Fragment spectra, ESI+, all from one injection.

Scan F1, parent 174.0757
peakList = [(100.039, 13, "C4H6NO2+"), (114.055, 11, "C5H8NO2+"), (128.070, 22, "C6H10NO2+"), (132.065, 100, "C5H10NO3+"), (142.049, 44, "C6H8NO3+"), (156.065, 19, "C7H10NO3+"), (174.076, 40, "C7H12NO4+ precursor")]
ID: C7H12NO4+; most likely C7H11NO4 as [M+H]+. No structure assigned. Confidence 0.98. Eluted at 1.4 min.

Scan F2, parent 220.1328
peakList = [(113.059, 1, "C6H9O2+"), (132.101, 1, "C6H14NO2+"), (161.078, 1), (190.105, 1), (192.064, 1), (192.101, 1, "C11H14NO2+"), (202.086, 1), (202.122, 1, "C13H16NO+"), (220.132, 100, "C13H18NO2+ precursor")]
ID: Ion formula C13H18NO2+; adduct and structure open. Confidence 0.96. Eluted at 1.5 min.

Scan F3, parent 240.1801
peakList = [(89.059, 25, "C4H9O2+"), (107.070, 6, "C4H11O3+"), (133.085, 27), (151.096, 8, "C6H15O4+"), (177.112, 7, "C8H17O4+"), (194.080, 4), (195.122, 100, "C8H19O5+"), (222.075, 10), (222.108, 5), (222.146, 6)]
ID: C10H26NO5+; most likely C10H22O5 as [M+NH4]+. No structure assigned. Confidence 0.93. Eluted at 1.6 min.
Possible structures for C10H22O5 [M+NH4]+ (probability): 3,6,9,12-Tetraoxatetradecan-1-ol, CCOCCOCCOCCOCCO: 43% | something else: 57%

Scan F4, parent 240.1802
peakList = [(89.059, 23, "C4H9O2+"), (107.070, 4, "C4H11O3+"), (133.085, 26), (151.096, 7, "C6H15O4+"), (177.112, 8, "C8H17O4+"), (195.122, 100, "C8H19O5+"), (222.074, 6), (222.109, 3), (222.148, 4)]
ID: C10H26NO5+; most likely C10H22O5 as [M+NH4]+. No structure assigned. Confidence 0.94. Eluted at 1.6 min.
Possible structures for C10H22O5 [M+NH4]+ (probability): 3,6,9,12-Tetraoxatetradecan-1-ol, CCOCCOCCOCCOCCO: 43% | something else: 57%

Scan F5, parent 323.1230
peakList = [(166.097, 2), (210.086, 1), (234.111, 1, "C13H16NO3+"), (247.107, 1, "C13H15N2O3+"), (249.125, 1), (259.106, 1, "C14H15N2O3+"), (261.123, 1, "C14H17N2O3+"), (263.102, 2, "C13H15N2O4+"), (273.085, 2, "C14H13N2O4+"), (276.124, 1), (277.118, 3, "C14H17N2O4+"), (277.153, 1), (278.101, 1, "C14H16NO5+"), (279.133, 2, "C14H19N2O4+"), (279.169, 1), (287.102, 5, "C15H15N2O4+"), (291.097, 7, "C14H15N2O5+"), (291.133, 2), (295.129, 1), (304.154, 1), (304.190, 1), (305.079, 1), (305.113, 22, "C15H17N2O5+"), (305.149, 9), (306.096, 1, "C15H16NO6+"), (306.132, 1), (323.124, 100, "C15H19N2O6+ precursor")]
ID: Ion formula C15H19N2O6+; adduct and structure open. Confidence 0.94. Eluted at 2.4 min.

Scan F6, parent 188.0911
peakList = [(86.059, 3), (96.044, 4), (114.054, 21, "C5H8NO2+"), (128.070, 68, "C6H10NO2+"), (142.049, 3), (146.081, 100, "C6H12NO3+"), (156.065, 63, "C7H10NO3+"), (188.092, 55, "C8H14NO4+ precursor")]
ID: Ion formula C8H14NO4+; adduct and structure open. Confidence 1.00. Eluted at 2.7 min.

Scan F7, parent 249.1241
peakList = [(204.101, 1, "C12H14NO2+"), (217.097, 2, "C12H13N2O2+"), (221.096, 2), (221.128, 2, "C12H17N2O2+"), (231.075, 3), (231.112, 35, "C13H15N2O2+"), (231.148, 2), (232.096, 1), (234.001, 2), (249.123, 100, "C13H17N2O3+ precursor")]
ID: Ion formula C13H17N2O3+; adduct and structure open. Confidence 1.00. Eluted at 2.7 min.
Possible structures for C13H16N2O3 [M+H]+ (probability): CC1=C(N2CC2)C(=O)C(CCO)=C(N2CC2)C1=O: 7% | Cc1c(CO)c2c(n1C)C(=O)C=C(N(C)C)C2=O: 7% | something else: 86%

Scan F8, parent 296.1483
peakList = [(74.023, 1, "C2H4NO2+"), (111.080, 1), (140.070, 1), (149.096, 7, "C10H13O+"), (160.075, 1, "C10H10NO+"), (163.112, 1, "C11H15O+"), (165.090, 12, "C10H13O2+"), (178.085, 2, "C10H12NO2+"), (186.076, 1, "C8H12NO4+"), (190.121, 1), (191.106, 8, "C12H15O2+"), (192.101, 4, "C11H14NO2+"), (205.121, 1), (206.081, 1, "C11H12NO3+"), (208.132, 5, "C12H18NO2+"), (218.117, 1, "C13H16NO2+"), (222.111, 2, "C12H16NO3+"), (223.132, 5, "C13H19O3+"), (232.132, 2, "C14H18NO2+"), (236.090, 1, "C12H14NO4+"), (236.127, 1), (238.107, 10, "C12H16NO4+"), (250.109, 2), (250.143, 25, "C14H20NO3+"), (251.146, 2), (254.138, 3, "C13H20NO4+"), (260.090, 1), (260.126, 1), (264.083, 1), (264.122, 2, "C14H18NO4+"), (278.102, 3), (278.137, 4, "C15H20NO4+"), (278.175, 8), (279.134, 1), (296.149, 100, "C15H22NO5+ precursor")]
ID: C15H22NO5+; most likely C15H21NO5 as [M+H]+. No structure assigned. Confidence 0.94. Eluted at 2.8 min.

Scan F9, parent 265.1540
peakList = [(233.091, 1), (247.110, 2), (247.143, 29, "C14H19N2O2+"), (248.127, 1, "C14H18NO3+"), (265.154, 100, "C14H21N2O3+ precursor")]
ID: Ion formula C14H21N2O3+; adduct and structure open. Confidence 1.00. Eluted at 2.8 min.
Possible structures for C14H20N2O3 [M+H]+ (probability): CC(C)C(NC(=O)CNCc1ccccc1)C(=O)O: 5% | Phenylalanylvaline, CC(C)C(NC(=O)C(N)Cc1ccccc1)C(=O)O: 4% | Valylphenylalanine, CC(C)C(N)C(=O)NC(Cc1ccccc1)C(=O)O: 4% | something else: 87%

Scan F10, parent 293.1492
peakList = [(102.091, 1, "C5H12NO+"), (123.117, 1, "C9H15+"), (130.086, 1, "C6H12NO2+"), (136.075, 1, "C8H10NO+"), (202.107, 1, "C9H16NO4+"), (233.094, 1), (233.129, 1), (243.112, 1, "C14H15N2O2+"), (244.095, 1, "C14H14NO3+"), (247.110, 1), (247.144, 1), (248.128, 1), (249.123, 1), (249.160, 1), (261.086, 1), (261.123, 13, "C14H17N2O3+"), (262.106, 1, "C14H16NO4+"), (265.119, 1), (275.103, 2), (275.138, 11, "C15H19N2O3+"), (276.122, 1, "C15H18NO4+"), (293.150, 100, "C15H21N2O4+ precursor")]
ID: Tentative composition C15H21N2O4+. Confidence 0.84. Eluted at 3.0 min.

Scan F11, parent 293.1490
peakList = [(249.158, 1, "C14H21N2O2+"), (261.122, 12, "C14H17N2O3+"), (275.138, 6, "C15H19N2O3+"), (293.150, 100, "C15H21N2O4+ precursor")]
ID: C15H21N2O4+; most likely C15H20N2O4 as [M+H]+. No structure assigned. Confidence 0.94. Eluted at 3.1 min.

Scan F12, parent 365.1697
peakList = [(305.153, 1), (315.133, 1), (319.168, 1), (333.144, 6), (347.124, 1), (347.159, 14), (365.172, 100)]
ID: No confident match or formula. Eluted at 3.3 min.

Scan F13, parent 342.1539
peakList = [(80.049, 60, "C5H6N+"), (97.064, 8, "C6H9O+"), (98.060, 36, "C5H8NO+"), (99.080, 10, "C6H11O+"), (140.069, 16, "C7H10NO2+"), (143.069, 13, "C7H11O3+"), (158.082, 17), (160.075, 24, "C10H10NO+"), (178.085, 9, "C10H12NO2+"), (182.048, 27), (182.153, 8, "C11H20NO+"), (184.059, 12, "C8H10NO4+"), (192.101, 13, "C11H14NO2+"), (204.101, 9, "C12H14NO2+"), (208.097, 7, "C11H14NO3+"), (208.118, 17), (210.111, 9, "C11H16NO3+"), (229.156, 8), (240.122, 7, "C12H18NO4+"), (250.106, 12, "C13H16NO4+"), (250.129, 29), (264.122, 7, "C14H18NO4+"), (268.155, 30), (278.138, 10, "C15H20NO4+"), (282.133, 100, "C14H20NO5+"), (286.276, 7), (292.116, 12, "C15H18NO5+"), (296.147, 8, "C15H22NO5+"), (306.171, 8), (310.090, 9), (310.125, 13), (310.153, 34), (310.202, 12), (324.139, 6), (324.166, 44), (324.217, 12)]
ID: Ion formula C16H24NO7+; adduct and structure open. Confidence 0.97. Eluted at 3.6 min.

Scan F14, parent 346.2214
peakList = [(102.054, 76, "C4H8NO2+"), (120.065, 70, "C4H10NO3+"), (328.211, 100, "C17H30NO5+")]
ID: C17H32NO6+; most likely C17H31NO6 as [M+H]+. No structure assigned. Confidence 0.96. Eluted at 3.7 min.
Possible structures for C17H31NO6 [M+H]+ (probability): CC(O)C(NC(=O)CCCCCCCCCCCC(=O)O)C(=O)O: 30% | COC(=O)CCCCCCCCCCC(=O)NC(C(=O)O)C(C)O: 6% | 3-hydroxylauroyl glutamic acid, CCCCCCCCCC(O)CC(=O)NC(CCC(=O)O)C(=O)O (in silico): 4% | something else: 60%

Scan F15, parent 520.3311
peakList = [(87.044, 8, "C4H7O2+"), (89.059, 85, "C4H9O2+ (piece *CCOCCO)"), (107.070, 8), (131.070, 5, "C6H11O3+"), (133.085, 100, "C6H13O3+ (piece *CCOCCOCCO)"), (177.111, 23, "C8H17O4+ (piece *CCOCCOCCOCCO)")]
ID: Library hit: undecaethylene glycol; C22H46O12; [M+NH4]+; OCCOCCOCCOCCOCCOCCOCCOCCOCCOCCOCCO. Eluted at 3.8 min.

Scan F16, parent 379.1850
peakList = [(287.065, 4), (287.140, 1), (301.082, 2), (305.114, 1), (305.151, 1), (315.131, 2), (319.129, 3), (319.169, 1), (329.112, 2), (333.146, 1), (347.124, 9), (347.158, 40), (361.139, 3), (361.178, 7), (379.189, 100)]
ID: Not annotated. Eluted at 4.0 min.

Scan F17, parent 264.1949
peakList = [(91.054, 14, "C7H7+"), (92.057, 1), (129.091, 1, "C7H13O2+"), (172.133, 22, "C9H18NO2+"), (173.136, 2), (247.108, 1), (264.195, 100, "C16H26NO2+ precursor")]
ID: C16H26NO2+; most likely C16H26NO2 as [M]+. No structure assigned. Confidence 0.93. Eluted at 4.2 min.
Possible structures (probability): COC(=O)CCCCC[N+](C)(C)Cc1ccccc1 as [M]+ (in silico): 21% | methyl 6-[benzyl(ethyl)amino]hexanoate, CCN(CCCCCC(=O)OC)Cc1ccccc1 as [M+H]+: 9% | something else: 70%

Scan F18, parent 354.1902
peakList = [(88.039, 9, "C3H6NO2+"), (95.085, 7, "C7H11+"), (155.106, 6, "C9H15O2+"), (262.143, 5, "C15H20NO3+"), (294.169, 12, "C16H24NO4+"), (308.185, 89, "C17H26NO4+"), (310.237, 5), (322.128, 6), (322.164, 7, "C17H24NO5+"), (336.143, 4), (354.190, 100, "C18H28NO6+ precursor")]
ID: C18H28NO6+; most likely C18H27NO6 as [M+H]+. No structure assigned. Confidence 0.92. Eluted at 4.7 min.

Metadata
Mass spectrometer: Q Exactive
Study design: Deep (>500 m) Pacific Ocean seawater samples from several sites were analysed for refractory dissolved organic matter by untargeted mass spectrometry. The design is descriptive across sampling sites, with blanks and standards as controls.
Run type: standard
Data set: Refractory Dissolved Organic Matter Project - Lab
Tags: dissolved organic matter
Repository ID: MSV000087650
